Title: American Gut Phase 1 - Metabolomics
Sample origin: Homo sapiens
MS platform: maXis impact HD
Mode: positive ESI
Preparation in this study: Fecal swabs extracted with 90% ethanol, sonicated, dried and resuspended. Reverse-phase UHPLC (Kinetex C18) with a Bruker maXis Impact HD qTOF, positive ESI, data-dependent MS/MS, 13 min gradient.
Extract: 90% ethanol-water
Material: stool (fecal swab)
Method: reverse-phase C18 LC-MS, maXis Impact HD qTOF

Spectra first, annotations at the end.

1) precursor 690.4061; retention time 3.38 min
strong (>30%): 528.3162 [C27H46NO9+] 130.0858 [C6H12NO2+] 510.3078
medium (5-30%): 137.0953 [C9H13O+] 381.2276 [C21H33O6+] 529.3198 305.1745 [C18H25O4+] 127.0755 [C7H11O2+] 672.3978 274.1649 [C13H24NO5+] 145.0859 [C7H13O3+] 156.1021 [C8H14NO2+] 88.0746 [C4H10NO+] 123.0807 [C8H11O+] 363.2144 [C21H31O5+] 83.0491 [C5H7O+] 690.4003 [C34H60NO13+ precursor] 399.2353 [C21H35O7+] 323.1847 [C18H27O5+] 131.0876 306.1779 249.1476 [C15H21O3+] 492.2939 511.3130 632.3603 [C31H54NO12+ (C3H6O lost)] 163.0749 [C10H11O2+] 546.3267 [C27H48NO10+] 267.1590 [C15H23O4+] 530.3273 364.2228 673.4044 109.0661 138.0961 232.1535 [C11H22NO4+] 287.1625 [C18H23O3+] 151.0759 [C9H11O2+]
2) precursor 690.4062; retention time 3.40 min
strong (>30%): 528.3159 [C27H46NO9+] 130.0857 [C6H12NO2+] 510.3073
medium (5-30%): 127.0748 [C7H11O2+] 137.0961 [C9H13O+] 381.2266 [C21H33O6+] 274.1651 [C13H24NO5+] 529.3178 123.0797 [C8H11O+] 156.1006 [C8H14NO2+] 88.0755 [C4H10NO+] 305.1756 [C21H23NO+•] 145.0850 [C7H13O3+] 323.1847 [C18H27O5+] 672.3972 363.2172 [C21H31O5+] 399.2405 511.3114 267.1592 [C15H23O4+] 101.0592 [C5H9O2+] 690.4056 [C34H60NO13+ precursor] 673.3997 632.3691 83.0494 [C5H7O+] 287.1644 [C18H23O3+] 169.0872 163.0751 [C10H11O2+] 175.1119 [C12H15O+] 365.2288 546.3265 [C27H48NO10+] 492.2964 382.2333 135.0808 [C9H11O+] 131.0908 113.0594 [C6H9O2+] 249.1465
3) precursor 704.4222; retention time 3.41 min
strong (>30%): 144.1019 [C7H14NO2+] 542.3326 [C28H48NO9+]
medium (5-30%): 543.3339 560.3420 [C28H50NO10+] 102.0910 [C5H12NO+] 704.4239 [C35H62NO13+ precursor] 127.0752 [C7H11O2+] 130.0860 [C6H12NO2+] 524.3176 561.3459 145.1055 381.2244 83.0494 [C5H7O+] 686.4064 528.3183 701.3932 123.0775 288.1805 [C14H26NO5+] 510.3072 [C27H44NO8+] 101.0589 [C5H9O2+] 170.1207
weak (<5%): 137.0958 [C9H13O+] 702.4009 525.3233 163.0740 646.3802 568.3438 544.3370 363.2179 102.0545 546.3255 109.0677 128.0778 668.4068 87.0430 399.2392
4) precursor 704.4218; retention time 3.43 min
strong (>30%): 144.1020 [C7H14NO2+] 542.3319 [C28H48NO9+]
medium (5-30%): 704.4227 [C35H62NO13+ precursor] 543.3356 560.3445 102.0911 [C5H12NO+] 127.0743 [C7H11O2+] 130.0856 [C6H12NO2+] 524.3217 [C28H46NO8+] 145.1039 123.0802 [C8H11O+] 686.4123 [C35H60NO12+ (H2O lost)] 561.3446 [C25H53O13+]
weak (<5%): 363.2194 381.2277 [C21H33O6+] 646.3832 83.0484 [C5H7O+] 137.0960 [C9H13O+] 544.3346 288.1807 [C14H26NO5+] 525.3202 510.3082 102.0544 305.1736 687.4114 568.3442 84.0794 512.3235 528.3245 193.1215 562.3477 511.3065 306.1813 702.4027 530.3253 382.2320
5) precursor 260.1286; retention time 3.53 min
strong (>30%): 199.0755 [C13H11O2+ (C2H7NO lost)] 171.0441 [C11H7O2+ (C4H11NO lost)]
medium (5-30%): 200.0782 172.0481 143.0493 [C10H7O+] 181.0654 115.0540 [C9H7+] 260.1296 [C15H18NO3+ precursor]
weak (<5%): 182.0709 144.0491 116.0588
6) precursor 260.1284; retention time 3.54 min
strong (>30%): 199.0754 [C13H11O2+ (C2H7NO lost)] 171.0444 [C11H7O2+ (C4H11NO lost)]
medium (5-30%): 200.0782 260.1290 [C15H18NO3+ precursor] 172.0478
weak (<5%): 143.0491 [C10H7O+] 181.0651 [C13H9O+ (C2H9NO2 lost)] 115.0545 182.0698
7) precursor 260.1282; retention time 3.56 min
strong (>30%): 199.0757 [C13H11O2+ (C2H7NO lost)] 171.0441 [C11H7O2+ (C4H11NO lost)]
medium (5-30%): 200.0791 172.0474
weak (<5%): 260.1278 [C15H18NO3+ precursor] 181.0651 [C13H9O+ (C2H9NO2 lost)] 143.0498 115.0536
8) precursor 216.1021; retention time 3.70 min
strong (>30%): 199.0751 [C13H11O2+ (NH3 lost)] 171.0441 [C11H7O2+ (C2H7N lost)]
medium (5-30%): 216.1015 [C13H14NO2+ precursor] 200.0785 143.0490 [C10H7O+ (C3H7NO lost)] 172.0472
weak (<5%): 115.0539 [C9H7+] 181.0654 171.0809
9) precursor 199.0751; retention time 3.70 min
strong (>30%): 171.0436 [C11H7O2+ (C2H4 lost)] 199.0742 [C13H11O2+ precursor]
medium (5-30%): 143.0493 [C10H7O+ (C3H4O lost)] 115.0536 [C9H7+ (C4H4O2 lost)] 181.0646 [C13H9O+ (H2O lost)] 172.0464
weak (<5%): 116.0609 144.0824 184.0856 189.1682 178.9868 169.0635 103.0519 182.0719 131.0835 171.0751 130.0843 170.0692 176.9705 144.0524
10) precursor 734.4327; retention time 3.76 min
strong (>30%): 144.1016 [C7H14NO2+] 734.4322 [C36H64NO14+ precursor] 158.1174 [C8H16NO2+]
medium (5-30%): 558.3293 102.0906 [C5H12NO+] 574.3556 [C29H52NO10+] 83.0487 [C5H7O+] 716.4214 [C36H62NO13+ (H2O lost)] 127.0742 [C7H11O2+] 718.4349 732.4510 556.3486 [C29H50NO9+] 145.1039 116.1068 [C6H14NO+] 302.1964 [C15H28NO5+] 115.0744 [C6H11O2+] 559.3320 560.3416 [C28H50NO10+] 578.3503 [C28H52NO11+] 717.4240
weak (<5%): 576.3411 102.0560 575.3640 [C26H55O13+] 719.4409 557.3506 89.0591 159.1210 379.2125 540.3132 361.2018 123.0800 162.1119 170.1174 732.9208 538.3359 399.2339
11) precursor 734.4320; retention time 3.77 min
strong (>30%): 144.1016 [C7H14NO2+] 734.4323 [C36H64NO14+ precursor]
medium (5-30%): 158.1169 [C8H16NO2+] 558.3268 [C28H48NO10+] 102.0911 [C5H12NO+] 716.4235 718.4346 574.3567 [C29H52NO10+] 127.0751 [C7H11O2+] 732.4529 556.3475 [C29H50NO9+] 83.0484 [C5H7O+] 145.1059 559.3290 302.1947 [C15H28NO5+] 560.3403 [C28H50NO10+] 115.0760 [C6H11O2+] 576.3379 [C28H50NO11+] 575.3577 540.3174 [C28H46NO9+] 116.1066 [C6H14NO+] 578.3526 [C28H52NO11+]
weak (<5%): 379.2126 717.4248 719.4364 102.0547 133.0851 162.1123 89.0589 159.1166 542.3315 361.2006 363.2184 399.2371 538.3408 397.2198
12) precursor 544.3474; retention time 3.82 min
strong (>30%): 144.1017 [C7H14NO2+]
medium (5-30%): 130.0862 [C6H12NO2+] 89.0597 [C4H9O2+] 123.0802 [C8H11O+] 133.0864 [C6H13O3+] 508.3282 510.3086 102.0914 [C5H12NO+] 381.2257 [C21H33O6+] 526.3341 102.0540 [C4H8NO2+] 145.1050 233.1549 544.3443 [C28H50NO9+ precursor]
weak (<5%): 177.1141 113.0596 [C6H9O2+] 528.3171 [C27H46NO9+ (CH4 lost)] 148.0971 289.1797 363.2205 137.0961 162.1114 87.0433 437.2373 84.0814 88.0755 481.2644 511.3168 124.0835 509.3350 265.1691 131.0896 365.2274 525.2931 527.3453 158.1169
13) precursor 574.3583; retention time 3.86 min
strong (>30%): 158.1172 [C8H16NO2+] 574.3596 [C29H52NO10+ precursor]
medium (5-30%): 116.1063 [C6H14NO+] 89.0599 [C4H9O2+] 116.0706 [C5H10NO2+] 159.1201 556.3496 133.0870 123.0808 [C8H11O+]
weak (<5%): 144.1006 538.3423 87.0436 177.1136 557.3524 98.0948 117.1118 437.2393 221.1364 88.0757 393.2127 137.0957 113.0596 233.1582 371.2274 377.1953 525.2822 569.3241 481.2557 287.1543 83.0494 283.1725 128.1056 539.3368 562.3342 131.0703 199.0733
14) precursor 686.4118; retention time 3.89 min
strong (>30%): 144.1023 [C7H14NO2+] 133.0847 [C6H13O3+] 127.0751 [C7H11O2+] 130.0862 [C6H12NO2+] 544.3499 123.0801 [C8H11O+] 89.0590 [C4H9O2+]
medium (5-30%): 83.0479 381.2277 [C21H33O6+] 177.1106 560.3397 [C28H50NO10+] 510.3055 [C27H44NO8+] 686.4084 [C35H60NO12+ precursor] 241.1057 [C12H17O5+] 528.3165 [C27H46NO9+] 508.3281 274.1651 [C13H24NO5+] 678.9157 668.3956 526.3359 [C28H48NO8+] 307.1933 [C21H25NO+•] 679.4146 145.0858 [C7H13O3+] 288.1805 [C14H26NO5+] 363.2230 546.3260 [C27H48NO10+] 144.0788 681.4029 561.3506 [C28H51NO10+•] 233.1522 [C15H21O2+] 101.0604 [C5H9O2+] 289.1799 [C18H25O3+] 115.0760 [C6H11O2+] 88.0766 524.3179 156.1004
15) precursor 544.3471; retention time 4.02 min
strong (>30%): 144.1021 [C7H14NO2+]
medium (5-30%): 130.0858 [C6H12NO2+] 89.0594 [C4H9O2+] 177.1125 [C8H17O4+] 544.3492 [C28H50NO9+ precursor] 133.0854 [C6H13O3+] 145.1059 102.0914 [C5H12NO+] 123.0800 [C8H11O+] 221.1390
weak (<5%): 102.0661 102.0530 87.0434 [C4H7O2+] 526.3362 [C28H48NO8+ (H2O lost)] 166.0897 144.0786 508.3376 199.1263 155.1020 124.0791 413.2231 325.2012 399.2381 88.0762 381.2324 289.1794 134.0891 84.0799 188.1066 232.1283 542.3309 80.0546 126.0908 527.3439 414.2180 168.1046
16) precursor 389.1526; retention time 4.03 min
strong (>30%): 199.0753 171.0444 [C11H7O2+]
medium (5-30%): 389.1532 [C20H25N2O4S+ precursor] 200.0791 181.0638 172.0493
weak (<5%): 143.0494 115.0539 171.0815
17) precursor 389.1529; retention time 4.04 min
strong (>30%): 199.0756 [C13H11O2+] 171.0442 [C11H7O2+]
medium (5-30%): 389.1531 [C20H25N2O4S+ precursor] 200.0786
weak (<5%): 172.0481 181.0654 143.0483 115.0540
18) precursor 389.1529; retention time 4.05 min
strong (>30%): 199.0752 171.0441 [C11H7O2+]
medium (5-30%): 389.1541 [C20H25N2O4S+ precursor] 200.0787
weak (<5%): 172.0472 181.0651 [C13H9O+] 143.0487 115.0542

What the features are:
1 (690.4061): Ion C34H60NO13+, likely [M+H]+ of C34H59NO13; structure open.
2 (690.4062): Ion C34H60NO13+, likely [M+H]+ of C34H59NO13; structure open.
3 (704.4222): Ion C35H62NO13+, likely [M+H]+ of C35H61NO13; structure open.
4 (704.4218): Ion C35H62NO13+, likely [M+H]+ of C35H61NO13; structure open.
5 (260.1286): Composition C15H18NO3+; not identified further. Class: Naphthalenes.
6 (260.1284): Composition C15H18NO3+; not identified further.
7 (260.1282): Composition C15H18NO3+; not identified further.
8 (216.1021): Composition C13H14NO2+; not identified further. Class: Naphthalenes.
9 (199.0751): Composition C13H11O2+; not identified further.
Chance of each structure for C13H12O3 [M+H-H2O]+: 0.43 2-ethoxynaphthalene-1-carboxylic acid, CCOc1ccc2ccccc2c1C(=O)O; 0.05 1-ethoxynaphthalene-2-carboxylic acid, CCOc1c(C(=O)O)ccc2ccccc12; 0.52 not listed
10 (734.4327): Ion C36H64NO14+, likely [M+H]+ of C36H63NO14; structure open. Class: Organooxygen compounds.
11 (734.4320): Ion C36H64NO14+, likely [M+H]+ of C36H63NO14; structure open. Class: Organooxygen compounds.
12 (544.3474): Ion C28H50NO9+, likely [M+H]+ of C28H49NO9; structure open. Class: Organooxygen compounds.
Chance of each structure for C28H49NO9 [M+H]+: 0.11 CCC(O)C(C)(O)C1OC(=O)C(C)C(O)C(C)C(OC2OC(C)CC(NC)C2O)C2(C)CC(C)=C(O2)C1C; 0.07 CCC1OC(=O)C(C)C(O)C(C)C(OC2OC(C)CC(NC)C2O)C2(C)CC(C)C3(O2)OC1(C)C(O)C3C (in silico); 0.04 CCC1OC(=O)C(C)C(O)C(C)C(OC2OC(C)CC(NC)C2O)C2(C)CC(C)=C(O2)C(C)C(O)C1(C)O (in silico); 0.78 not listed
13 (574.3583): Ion C29H52NO10+, likely [M+H]+ of C29H51NO10; structure open. Class: Organooxygen compounds.
Chance of each structure for C29H51NO10 [M+H]+: 0.06 CCC1OC(=O)C(C)C(=O)C(C)C(OC2OC(C)CC(N(C)C)C2O)C(C)(O)CC(C)C(=O)C(C)C(O)C1(C)O; 0.05 COC1(C)CC(C)C(=O)C(C)C(O)C(C)(O)C(C)OC(=O)C(C)C(=O)C(C)C1OC1OC(C)CC(N(C)C)C1O; 0.05 CC1=C2OC(C)(C1)C(OC1OC(C)CC(N(C)C)C1O)C(C)C(O)C(C)C(=O)OC(C(C)O)C(C)(O)C(O)C2C (in silico); 0.03 CC1CC(N(C)C)C(O)C(OC2C(C)C(O)C(C)C(=O)OC(C(C)O)C3(C)OC4(OC2(C)CC4C)C(C)C3O)O1 (in silico); 0.81 not listed
14 (686.4118): Composition C35H60NO12+; not identified further.
15 (544.3471): Ion C28H50NO9+, likely [M+H]+ of C28H49NO9; structure open.
Chance of each structure for C28H49NO9 [M+H]+: 0.11 CCC(O)C(C)(O)C1OC(=O)C(C)C(O)C(C)C(OC2OC(C)CC(NC)C2O)C2(C)CC(C)=C(O2)C1C; 0.07 CCC1OC(=O)C(C)C(O)C(C)C(OC2OC(C)CC(NC)C2O)C2(C)CC(C)C3(O2)OC1(C)C(O)C3C (in silico); 0.04 CCC1OC(=O)C(C)C(O)C(C)C(OC2OC(C)CC(NC)C2O)C2(C)CC(C)=C(O2)C(C)C(O)C1(C)O (in silico); 0.78 not listed
16 (389.1526): Ion C20H25N2O4S+, likely [M+H]+ of C20H24N2O4S; structure open. Class: Naphthalenes.
Chance of each structure for C20H24N2O4S [M+H]+: 0.48 CCOc1ccc2ccccc2c1C(=O)N1CCN(S(=O)(=O)C2CC2)CC1; 0.18 CCOc1ccc2ccccc2c1C(=O)NCC1NC(C(=O)O)C(C)(C)S1; 0.07 C=CS(=O)(=O)NCC1CCN(C(=O)c2c(OCC)ccc3ccccc23)C1; 0.27 not listed
17 (389.1529): Ion C20H25N2O4S+, likely [M+H]+ of C20H24N2O4S; structure open. Class: Naphthalenes.
Chance of each structure for C20H24N2O4S [M+H]+: 0.48 CCOc1ccc2ccccc2c1C(=O)N1CCN(S(=O)(=O)C2CC2)CC1; 0.18 CCOc1ccc2ccccc2c1C(=O)NCC1NC(C(=O)O)C(C)(C)S1; 0.07 C=CS(=O)(=O)NCC1CCN(C(=O)c2c(OCC)ccc3ccccc23)C1; 0.27 not listed
18 (389.1529): Ion C20H25N2O4S+, likely [M+H]+ of C20H24N2O4S; structure open.
Chance of each structure for C20H24N2O4S [M+H]+: 0.48 CCOc1ccc2ccccc2c1C(=O)N1CCN(S(=O)(=O)C2CC2)CC1; 0.18 CCOc1ccc2ccccc2c1C(=O)NCC1NC(C(=O)O)C(C)(C)S1; 0.07 C=CS(=O)(=O)NCC1CCN(C(=O)c2c(OCC)ccc3ccccc23)C1; 0.27 not listed
